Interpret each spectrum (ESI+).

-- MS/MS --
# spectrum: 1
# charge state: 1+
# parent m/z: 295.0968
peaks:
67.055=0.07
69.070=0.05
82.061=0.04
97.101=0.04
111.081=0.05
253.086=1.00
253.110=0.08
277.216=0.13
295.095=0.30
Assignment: Ion formula probably C18H15O4+. Retention time: 4.4 min.
Structure candidates for C18H14O4 [M+H]+, most likely first: 7-Acetoxy-2-methylisoflavone, CC(=O)Oc1ccc2c(=O)c(-c3ccccc3)c(C)oc2c1 12%; other 88%
Fragment ions: m/z 67.055 C5H7+; m/z 253.086 C16H13O3+ loss of C2H2O; m/z 295.095 C18H15O4+ precursor

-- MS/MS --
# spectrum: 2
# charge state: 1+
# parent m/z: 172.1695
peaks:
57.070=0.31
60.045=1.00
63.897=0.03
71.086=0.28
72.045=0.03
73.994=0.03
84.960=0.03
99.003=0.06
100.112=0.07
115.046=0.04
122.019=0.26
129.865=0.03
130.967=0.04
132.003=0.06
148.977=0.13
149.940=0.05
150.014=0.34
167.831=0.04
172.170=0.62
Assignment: Likely formula C10H21NO ([M+H]+, ion C10H22NO+). Retention time: 4.6 min.
Structure candidates for C10H21NO [M+H]+, most likely first: N-octan-3-ylacetamide, CCCCCC(CC)NC(C)=O 10%; other 90%
Fragment ions: m/z 57.070 C4H9+ loss of C6H13NO; m/z 60.045 C2H6NO+ loss of C8H16; m/z 71.086 C5H11+ loss of C5H11NO; m/z 100.112 C6H14N+ loss of C4H8O; m/z 172.170 C10H22NO+ precursor

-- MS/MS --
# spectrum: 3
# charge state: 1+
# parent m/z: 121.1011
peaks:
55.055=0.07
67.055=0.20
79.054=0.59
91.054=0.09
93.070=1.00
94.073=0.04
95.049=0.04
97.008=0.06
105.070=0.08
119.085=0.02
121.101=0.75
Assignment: Composition C9H13+; not identified further. Possibly formed in the source. Retention time: 3.7 min.
Fragment ions: m/z 55.055 C4H7+ loss of C5H6; m/z 67.055 C5H7+ loss of C4H6; m/z 79.054 C6H7+ loss of C3H6; m/z 91.054 C7H7+ loss of C2H6; m/z 93.070 C7H9+ loss of C2H4; m/z 105.070 C8H9+ loss of CH4; m/z 121.101 C9H13+ precursor

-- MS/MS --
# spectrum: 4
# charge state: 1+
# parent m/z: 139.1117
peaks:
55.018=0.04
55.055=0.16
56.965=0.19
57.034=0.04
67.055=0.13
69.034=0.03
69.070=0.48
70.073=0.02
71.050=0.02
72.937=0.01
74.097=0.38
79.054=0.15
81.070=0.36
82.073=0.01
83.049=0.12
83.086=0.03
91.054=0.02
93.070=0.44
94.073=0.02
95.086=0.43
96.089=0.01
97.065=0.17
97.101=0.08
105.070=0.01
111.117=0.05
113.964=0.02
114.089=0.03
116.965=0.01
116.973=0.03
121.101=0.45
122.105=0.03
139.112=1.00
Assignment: Composition C9H15O+; not identified further. Retention time: 3.7 min.
Fragment ions: m/z 55.018 C3H3O+ loss of C6H12; m/z 55.055 C4H7+ loss of C5H8O; m/z 57.034 C3H5O+ loss of C6H10; m/z 67.055 C5H7+ loss of C4H8O; m/z 69.034 C4H5O+ loss of C5H10; m/z 69.070 C5H9+ loss of C4H6O; m/z 79.054 C6H7+ loss of C3H8O; m/z 81.070 C6H9+ loss of C3H6O; m/z 83.049 C5H7O+ loss of C4H8; m/z 83.086 C6H11+ loss of C3H4O; m/z 93.070 C7H9+ loss of C2H6O; m/z 95.086 C7H11+ loss of C2H4O; m/z 97.065 C6H9O+ loss of C3H6; m/z 97.101 C7H13+ loss of C2H2O; m/z 111.117 C8H15+ loss of CO; m/z 121.101 C9H13+ loss of H2O; m/z 139.112 C9H15O+ precursor

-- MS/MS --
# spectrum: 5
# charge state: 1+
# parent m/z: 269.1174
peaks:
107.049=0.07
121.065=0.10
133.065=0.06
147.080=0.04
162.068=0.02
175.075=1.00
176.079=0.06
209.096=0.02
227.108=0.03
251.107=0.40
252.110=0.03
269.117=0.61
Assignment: Composition C17H17O3+; not identified further. Retention time: 4.1 min.
Fragment ions: m/z 107.049 C7H7O+ loss of C10H10O2; m/z 121.065 C8H9O+ loss of C9H8O2; m/z 133.065 C9H9O+ loss of C8H8O2; m/z 147.080 C10H11O+ loss of C7H6O2; m/z 175.075 C11H11O2+ loss of C6H6O; m/z 251.107 C17H15O2+ loss of H2O; m/z 269.117 C17H17O3+ precursor

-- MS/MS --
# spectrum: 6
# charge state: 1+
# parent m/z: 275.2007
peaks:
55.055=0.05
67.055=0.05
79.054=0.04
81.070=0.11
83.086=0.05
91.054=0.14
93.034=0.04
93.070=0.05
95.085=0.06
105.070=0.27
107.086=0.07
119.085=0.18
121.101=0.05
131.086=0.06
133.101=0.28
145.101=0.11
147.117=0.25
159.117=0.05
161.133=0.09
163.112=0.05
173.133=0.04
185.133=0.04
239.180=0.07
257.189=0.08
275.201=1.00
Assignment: Composition C18H27O2+; not identified further. Likely class: Fatty Acyls. Retention time: 3.9 min.
Fragment ions: m/z 55.055 C4H7+; m/z 67.055 C5H7+; m/z 79.054 C6H7+ loss of C12H20O2; m/z 81.070 C6H9+ loss of C12H18O2; m/z 83.086 C6H11+ loss of C12H16O2; m/z 91.054 C7H7+ loss of C11H20O2; m/z 93.034 C6H5O+ loss of C12H22O; m/z 93.070 C7H9+ loss of C11H18O2; m/z 95.085 C7H11+ loss of C11H16O2; m/z 105.070 C8H9+ loss of C10H18O2; m/z 107.086 C8H11+ loss of C10H16O2; m/z 119.085 C9H11+ loss of C9H16O2; m/z 121.101 C9H13+ loss of C9H14O2; m/z 131.086 C10H11+ loss of C8H16O2; m/z 133.101 C10H13+ loss of C8H14O2; m/z 145.101 C11H13+ loss of C7H14O2; m/z 147.117 C11H15+ loss of C7H12O2; m/z 159.117 C12H15+ loss of C6H12O2; m/z 161.133 C12H17+ loss of C6H10O2; m/z 163.112 C11H15O+ loss of C7H12O; m/z 173.133 C13H17+ loss of C5H10O2; m/z 185.133 C14H17+ loss of C4H10O2; m/z 239.180 C18H23+ loss of 2 H2O; m/z 257.189 C18H25O+ loss of H2O; m/z 275.201 C18H27O2+ precursor

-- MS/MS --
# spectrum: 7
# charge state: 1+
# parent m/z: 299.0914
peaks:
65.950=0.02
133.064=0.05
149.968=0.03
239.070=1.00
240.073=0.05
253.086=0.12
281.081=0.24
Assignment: Composition C17H15O5+; not identified further. Retention time: 4.2 min.
Fragment ions: m/z 133.064 C9H9O+ loss of C8H6O4; m/z 239.070 C15H11O3+ loss of C2H4O2; m/z 253.086 C16H13O3+ loss of CH2O2; m/z 281.081 C17H13O4+ loss of H2O

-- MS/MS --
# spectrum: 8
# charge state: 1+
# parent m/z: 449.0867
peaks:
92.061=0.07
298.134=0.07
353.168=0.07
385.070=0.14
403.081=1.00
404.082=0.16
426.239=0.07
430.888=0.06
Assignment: Likely formula C24H16O9 ([M+H]+, ion C24H17O9+). Retention time: 3.7 min.
Structure candidates for C24H16O9 [M+H]+, most likely first: CC(C(=O)O)c1c(O)cc2c(c1C(=O)O)C1(OC(=O)c3ccccc31)c1ccc(O)cc1O2 4%; 11-O-Demethyl-6-deoxypradinone I, Cc1cc2c(c(O)c1C(=O)O)-c1c(cc3c(c1O)C(=O)c1cc(O)cc(O)c1C3=O)CC2O 4%; CC(C(=O)O)c1ccc2c(c1C(=O)O)C(=O)OC21c2ccc(O)cc2Oc2cc(O)ccc21 4%; other 88%
Fragment ions: m/z 385.070 C23H13O6+ loss of CH2O2 + H2O; m/z 403.081 C23H15O7+ loss of CH2O2

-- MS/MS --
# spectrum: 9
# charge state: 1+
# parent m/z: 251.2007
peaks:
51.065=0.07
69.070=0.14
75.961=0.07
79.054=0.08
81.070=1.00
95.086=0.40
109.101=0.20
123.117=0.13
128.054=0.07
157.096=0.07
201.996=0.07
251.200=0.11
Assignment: Composition C16H27O2+; not identified further. Retention time: 4.3 min.
Fragment ions: m/z 69.070 C5H9+ loss of C11H18O2; m/z 79.054 C6H7+ loss of C10H20O2; m/z 81.070 C6H9+ loss of C10H18O2; m/z 95.086 C7H11+ loss of C9H16O2; m/z 109.101 C8H13+ loss of C8H14O2; m/z 123.117 C9H15+ loss of C7H12O2; m/z 251.200 C16H27O2+ precursor

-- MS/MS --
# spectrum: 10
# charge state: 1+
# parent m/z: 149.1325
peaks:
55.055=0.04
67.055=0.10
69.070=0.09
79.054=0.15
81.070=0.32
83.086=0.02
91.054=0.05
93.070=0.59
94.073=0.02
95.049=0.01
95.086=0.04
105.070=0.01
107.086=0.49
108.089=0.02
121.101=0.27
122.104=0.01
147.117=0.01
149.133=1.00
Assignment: Composition C11H17+; not identified further. Retention time: 4.5 min.
Fragment ions: m/z 55.055 C4H7+ loss of C7H10; m/z 67.055 C5H7+ loss of C6H10; m/z 69.070 C5H9+ loss of C6H8; m/z 79.054 C6H7+ loss of C5H10; m/z 81.070 C6H9+ loss of C5H8; m/z 83.086 C6H11+ loss of C5H6; m/z 91.054 C7H7+ loss of C4H10; m/z 93.070 C7H9+ loss of C4H8; m/z 95.086 C7H11+ loss of C4H6; m/z 107.086 C8H11+ loss of C3H6; m/z 121.101 C9H13+ loss of C2H4; m/z 149.133 C11H17+ precursor

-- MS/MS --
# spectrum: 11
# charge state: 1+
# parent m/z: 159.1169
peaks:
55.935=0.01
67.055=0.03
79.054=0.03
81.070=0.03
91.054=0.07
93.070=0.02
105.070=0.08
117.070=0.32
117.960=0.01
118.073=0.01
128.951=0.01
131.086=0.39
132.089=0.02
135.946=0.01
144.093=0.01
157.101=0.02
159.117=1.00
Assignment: Composition C12H15+; not identified further. Retention time: 4.5 min.
Fragment ions: m/z 67.055 C5H7+ loss of C7H8; m/z 79.054 C6H7+ loss of C6H8; m/z 81.070 C6H9+ loss of C6H6; m/z 91.054 C7H7+ loss of C5H8; m/z 93.070 C7H9+ loss of C5H6; m/z 105.070 C8H9+ loss of C4H6; m/z 117.070 C9H9+ loss of C3H6; m/z 131.086 C10H11+ loss of C2H4; m/z 159.117 C12H15+ precursor

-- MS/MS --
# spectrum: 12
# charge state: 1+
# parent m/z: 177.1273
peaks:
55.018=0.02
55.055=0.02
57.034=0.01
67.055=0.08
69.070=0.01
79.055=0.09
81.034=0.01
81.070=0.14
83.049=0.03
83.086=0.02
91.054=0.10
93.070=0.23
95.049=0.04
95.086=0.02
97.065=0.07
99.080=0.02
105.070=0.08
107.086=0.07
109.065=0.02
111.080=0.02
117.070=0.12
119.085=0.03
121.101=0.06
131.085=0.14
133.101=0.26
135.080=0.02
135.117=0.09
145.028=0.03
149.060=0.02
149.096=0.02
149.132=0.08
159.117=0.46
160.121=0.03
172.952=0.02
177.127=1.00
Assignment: Composition C12H17O+; not identified further. Retention time: 4.5 min.
Fragment ions: m/z 67.055 C5H7+ loss of C7H10O; m/z 79.055 C6H7+ loss of C6H10O; m/z 81.070 C6H9+ loss of C6H8O; m/z 83.049 C5H7O+ loss of C7H10; m/z 91.054 C7H7+ loss of C5H10O; m/z 93.070 C7H9+ loss of C5H8O; m/z 95.049 C6H7O+ loss of C6H10; m/z 97.065 C6H9O+ loss of C6H8; m/z 105.070 C8H9+ loss of C4H8O; m/z 107.086 C8H11+ loss of C4H6O; m/z 117.070 C9H9+ loss of C3H8O; m/z 119.085 C9H11+ loss of C3H6O; m/z 121.101 C9H13+ loss of C3H4O; m/z 131.085 C10H11+ loss of C2H6O; m/z 133.101 C10H13+ loss of C2H4O; m/z 135.117 C10H15+ loss of C2H2O; m/z 149.096 C10H13O+ loss of C2H4; m/z 149.132 C11H17+ loss of CO; m/z 159.117 C12H15+ loss of H2O; m/z 177.127 C12H17O+ precursor

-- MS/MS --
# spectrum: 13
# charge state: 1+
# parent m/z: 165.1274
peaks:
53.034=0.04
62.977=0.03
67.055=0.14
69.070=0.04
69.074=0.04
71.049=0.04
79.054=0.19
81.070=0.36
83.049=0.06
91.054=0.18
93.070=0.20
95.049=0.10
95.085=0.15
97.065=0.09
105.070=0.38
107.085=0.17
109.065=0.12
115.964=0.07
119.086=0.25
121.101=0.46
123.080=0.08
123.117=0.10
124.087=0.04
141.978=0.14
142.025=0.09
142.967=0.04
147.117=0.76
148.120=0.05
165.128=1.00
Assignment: Composition C11H17O+; not identified further. Likely class: Organooxygen compounds. Retention time: 4.0 min.
Fragment ions: m/z 67.055 C5H7+ loss of C6H10O; m/z 69.070 C5H9+ loss of C6H8O; m/z 71.049 C4H7O+ loss of C7H10; m/z 79.054 C6H7+ loss of C5H10O; m/z 81.070 C6H9+ loss of C5H8O; m/z 83.049 C5H7O+ loss of C6H10; m/z 91.054 C7H7+ loss of C4H10O; m/z 93.070 C7H9+ loss of C4H8O; m/z 95.049 C6H7O+ loss of C5H10; m/z 95.085 C7H11+ loss of C4H6O; m/z 97.065 C6H9O+ loss of C5H8; m/z 105.070 C8H9+ loss of C3H8O; m/z 107.085 C8H11+ loss of C3H6O; m/z 109.065 C7H9O+ loss of C4H8; m/z 119.086 C9H11+ loss of C2H6O; m/z 121.101 C9H13+ loss of C2H4O; m/z 123.080 C8H11O+ loss of C3H6; m/z 123.117 C9H15+ loss of C2H2O; m/z 147.117 C11H15+ loss of H2O; m/z 165.128 C11H17O+ precursor

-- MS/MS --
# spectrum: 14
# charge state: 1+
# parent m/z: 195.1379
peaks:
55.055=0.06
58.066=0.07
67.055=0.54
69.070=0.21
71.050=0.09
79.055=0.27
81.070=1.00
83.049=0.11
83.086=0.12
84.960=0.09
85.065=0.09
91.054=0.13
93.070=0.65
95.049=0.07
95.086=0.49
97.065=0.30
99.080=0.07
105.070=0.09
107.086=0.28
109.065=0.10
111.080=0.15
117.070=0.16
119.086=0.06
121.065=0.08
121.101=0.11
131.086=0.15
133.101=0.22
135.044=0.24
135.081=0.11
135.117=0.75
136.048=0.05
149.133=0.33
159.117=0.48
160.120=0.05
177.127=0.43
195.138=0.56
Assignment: Composition C12H19O2+; not identified further. Retention time: 4.5 min.
Fragment ions: m/z 55.055 C4H7+ loss of C8H12O2; m/z 67.055 C5H7+ loss of C7H12O2; m/z 69.070 C5H9+ loss of C7H10O2; m/z 71.050 C4H7O+ loss of C8H12O; m/z 79.055 C6H7+ loss of C6H12O2; m/z 81.070 C6H9+ loss of C6H10O2; m/z 83.049 C5H7O+ loss of C7H12O; m/z 83.086 C6H11+ loss of C6H8O2; m/z 85.065 C5H9O+ loss of C7H10O; m/z 91.054 C7H7+ loss of C5H12O2; m/z 93.070 C7H9+ loss of C5H10O2; m/z 95.049 C6H7O+ loss of C6H12O; m/z 95.086 C7H11+ loss of C5H8O2; m/z 97.065 C6H9O+ loss of C6H10O; m/z 99.080 C6H11O+ loss of C6H8O; m/z 105.070 C8H9+ loss of C4H10O2; m/z 107.086 C8H11+ loss of C4H8O2; m/z 109.065 C7H9O+ loss of C5H10O; m/z 111.080 C7H11O+ loss of C5H8O; m/z 117.070 C9H9+ loss of C3H10O2; m/z 119.086 C9H11+ loss of C3H8O2; m/z 121.065 C8H9O+ loss of C4H10O; m/z 121.101 C9H13+ loss of C3H6O2; m/z 131.086 C10H11+ loss of C2H8O2; m/z 133.101 C10H13+ loss of C2H6O2; m/z 135.081 C9H11O+ loss of C3H8O; m/z 135.117 C10H15+ loss of C2H4O2; m/z 149.133 C11H17+ loss of CH2O2; m/z 159.117 C12H15+ loss of 2 H2O; m/z 177.127 C12H17O+ loss of H2O; m/z 195.138 C12H19O2+ precursor

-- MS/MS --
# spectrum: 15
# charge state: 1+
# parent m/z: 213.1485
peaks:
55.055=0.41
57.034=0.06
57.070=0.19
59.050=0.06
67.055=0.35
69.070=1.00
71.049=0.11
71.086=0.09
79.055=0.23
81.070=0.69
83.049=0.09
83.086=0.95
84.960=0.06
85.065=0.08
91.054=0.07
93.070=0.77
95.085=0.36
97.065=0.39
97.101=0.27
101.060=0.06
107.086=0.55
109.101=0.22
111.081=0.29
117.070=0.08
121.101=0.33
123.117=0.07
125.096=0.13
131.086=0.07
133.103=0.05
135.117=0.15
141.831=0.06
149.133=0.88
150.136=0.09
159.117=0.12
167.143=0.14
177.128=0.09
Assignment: C12H22O4, seen as [M+H-H2O]+. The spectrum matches Dodecanedioic acid, O=C(O)CCCCCCCCCCC(=O)O (MSI level 2). Lipid shorthand: FA 12:1;O2. Chain isomers are possible. (Lipids and lipid-like molecules / Fatty Acyls). Retention time: 4.5 min.
Fragment ions: m/z 55.055 C4H7+ loss of C8H14O3; m/z 57.034 C3H5O+ loss of C9H16O2; m/z 57.070 C4H9+ loss of C8H12O3; m/z 67.055 C5H7+ loss of C7H14O3; m/z 69.070 C5H9+ loss of C7H12O3; m/z 71.049 C4H7O+ loss of C8H14O2; m/z 71.086 C5H11+ loss of C7H10O3; m/z 79.055 C6H7+ loss of C6H14O3; m/z 81.070 C6H9+ loss of C6H12O3; m/z 83.049 C5H7O+ loss of C7H14O2; m/z 83.086 C6H11+ loss of C6H10O3; m/z 85.065 C5H9O+ loss of C7H12O2; m/z 91.054 C7H7+ loss of C5H14O3; m/z 93.070 C7H9+ loss of C5H12O3; m/z 95.085 C7H11+ loss of C5H10O3; m/z 97.065 C6H9O+ loss of C6H12O2; m/z 97.101 C7H13+ loss of C5H8O3; m/z 107.086 C8H11+ loss of C4H10O3; m/z 109.101 C8H13+ loss of C4H8O3; m/z 111.081 C7H11O+ loss of C5H10O2; m/z 117.070 C9H9+ loss of C3H12O3; m/z 121.101 C9H13+ loss of C3H8O3; m/z 123.117 C9H15+ loss of C3H6O3; m/z 125.096 C8H13O+ loss of C4H8O2; m/z 131.086 C10H11+ loss of C2H10O3; m/z 135.117 C10H15+ loss of C2H6O3; m/z 149.133 C11H17+ loss of CH2O2 + H2O; m/z 159.117 C12H15+ loss of 3 H2O; m/z 167.143 C11H19O+ loss of CH2O2

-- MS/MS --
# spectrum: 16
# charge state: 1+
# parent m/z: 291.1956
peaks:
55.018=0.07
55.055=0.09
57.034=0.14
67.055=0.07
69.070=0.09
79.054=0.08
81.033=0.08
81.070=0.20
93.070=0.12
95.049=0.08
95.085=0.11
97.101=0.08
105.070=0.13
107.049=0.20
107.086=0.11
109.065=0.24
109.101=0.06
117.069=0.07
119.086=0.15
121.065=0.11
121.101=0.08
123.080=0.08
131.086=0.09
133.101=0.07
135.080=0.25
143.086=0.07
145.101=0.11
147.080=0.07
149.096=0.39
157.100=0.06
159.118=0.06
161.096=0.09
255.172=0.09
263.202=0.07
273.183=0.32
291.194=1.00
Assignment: Composition C18H27O3+; not identified further. Retention time: 3.8 min.
Fragment ions: m/z 55.018 C3H3O+; m/z 55.055 C4H7+; m/z 57.034 C3H5O+; m/z 67.055 C5H7+; m/z 69.070 C5H9+; m/z 79.054 C6H7+; m/z 81.033 C5H5O+; m/z 81.070 C6H9+; m/z 93.070 C7H9+ loss of C11H18O3; m/z 95.049 C6H7O+ loss of C12H20O2; m/z 95.085 C7H11+ loss of C11H16O3; m/z 97.101 C7H13+ loss of C11H14O3; m/z 105.070 C8H9+ loss of C10H18O3; m/z 107.049 C7H7O+ loss of C11H20O2; m/z 107.086 C8H11+ loss of C10H16O3; m/z 109.065 C7H9O+ loss of C11H18O2; m/z 109.101 C8H13+ loss of C10H14O3; m/z 117.069 C9H9+ loss of C9H18O3; m/z 119.086 C9H11+ loss of C9H16O3; m/z 121.065 C8H9O+ loss of C10H18O2; m/z 121.101 C9H13+ loss of C9H14O3; m/z 123.080 C8H11O+ loss of C10H16O2; m/z 131.086 C10H11+ loss of C8H16O3; m/z 133.101 C10H13+ loss of C8H14O3; m/z 135.080 C9H11O+ loss of C9H16O2; m/z 143.086 C11H11+ loss of C7H16O3; m/z 145.101 C11H13+ loss of C7H14O3; m/z 147.080 C10H11O+ loss of C8H16O2; m/z 149.096 C10H13O+ loss of C8H14O2; m/z 157.100 C12H13+ loss of C6H14O3; m/z 159.118 C12H15+ loss of C6H12O3; m/z 161.096 C11H13O+ loss of C7H14O2; m/z 291.194 C18H27O3+ precursor

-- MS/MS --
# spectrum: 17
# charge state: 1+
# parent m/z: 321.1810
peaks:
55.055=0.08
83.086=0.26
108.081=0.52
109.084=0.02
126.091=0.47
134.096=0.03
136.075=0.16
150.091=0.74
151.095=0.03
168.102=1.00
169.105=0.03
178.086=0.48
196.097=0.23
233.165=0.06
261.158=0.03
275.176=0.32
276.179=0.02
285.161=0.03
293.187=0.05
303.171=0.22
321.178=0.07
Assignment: Likely formula C17H24N2O4 ([M+H]+, ion C17H25N2O4+). Retention time: 3.7 min.
Fragment ions: m/z 55.055 C4H7+; m/z 83.086 C6H11+; m/z 108.081 C7H10N+; m/z 126.091 C7H12NO+ loss of C10H13NO3; m/z 136.075 C8H10NO+ loss of C9H15NO3; m/z 150.091 C9H12NO+ loss of C8H13NO3; m/z 168.102 C9H14NO2+ loss of C8H11NO2; m/z 178.086 C10H12NO2+ loss of C7H13NO2; m/z 196.097 C10H14NO3+ loss of C7H11NO; m/z 233.165 C14H21N2O+ loss of C3H4O3; m/z 275.176 C16H23N2O2+ loss of CH2O2; m/z 293.187 C16H25N2O3+ loss of CO; m/z 303.171 C17H23N2O3+ loss of H2O; m/z 321.178 C17H25N2O4+ precursor

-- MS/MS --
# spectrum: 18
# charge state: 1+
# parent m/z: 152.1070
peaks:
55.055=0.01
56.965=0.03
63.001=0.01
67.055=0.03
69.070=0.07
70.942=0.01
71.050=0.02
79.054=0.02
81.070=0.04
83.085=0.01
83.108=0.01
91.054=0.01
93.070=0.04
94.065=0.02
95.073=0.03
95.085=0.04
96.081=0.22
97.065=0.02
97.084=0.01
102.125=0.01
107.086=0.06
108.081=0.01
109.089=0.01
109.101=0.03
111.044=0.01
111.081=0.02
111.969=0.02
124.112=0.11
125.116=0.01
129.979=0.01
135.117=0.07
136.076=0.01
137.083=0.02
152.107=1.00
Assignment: Composition C9H14NO+; not identified further. Retention time: 4.1 min.
Fragment ions: m/z 67.055 C5H7+ loss of C4H7NO; m/z 69.070 C5H9+ loss of C4H5NO; m/z 71.050 C4H7O+ loss of C5H7N; m/z 79.054 C6H7+ loss of C3H7NO; m/z 81.070 C6H9+ loss of C3H5NO; m/z 83.085 C6H11+ loss of C3H3NO; m/z 91.054 C7H7+ loss of C2H7NO; m/z 93.070 C7H9+ loss of C2H5NO; m/z 94.065 C6H8N+ loss of C3H6O; m/z 95.085 C7H11+ loss of C2H3NO; m/z 96.081 C6H10N+ loss of C3H4O; m/z 97.065 C6H9O+ loss of C3H5N; m/z 107.086 C8H11+ loss of CH3NO; m/z 109.101 C8H13+ loss of HNCO; m/z 111.081 C7H11O+ loss of C2H3N; m/z 124.112 C8H14N+ loss of CO; m/z 136.076 C8H10NO+ loss of CH4; m/z 152.107 C9H14NO+ precursor

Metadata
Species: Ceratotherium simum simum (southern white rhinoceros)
MS platform: Q Exactive
This injection: method: C18 reverse phase, positive ESI, Q Exactive; health: healthy; extract: methanol-water (1:1); material: feces; sex: female; latitude and longitude as deposited: 32.88 N, 117.23 W; setting: zoo
Data set: SD Zoo - Rhino fecal samples 2019
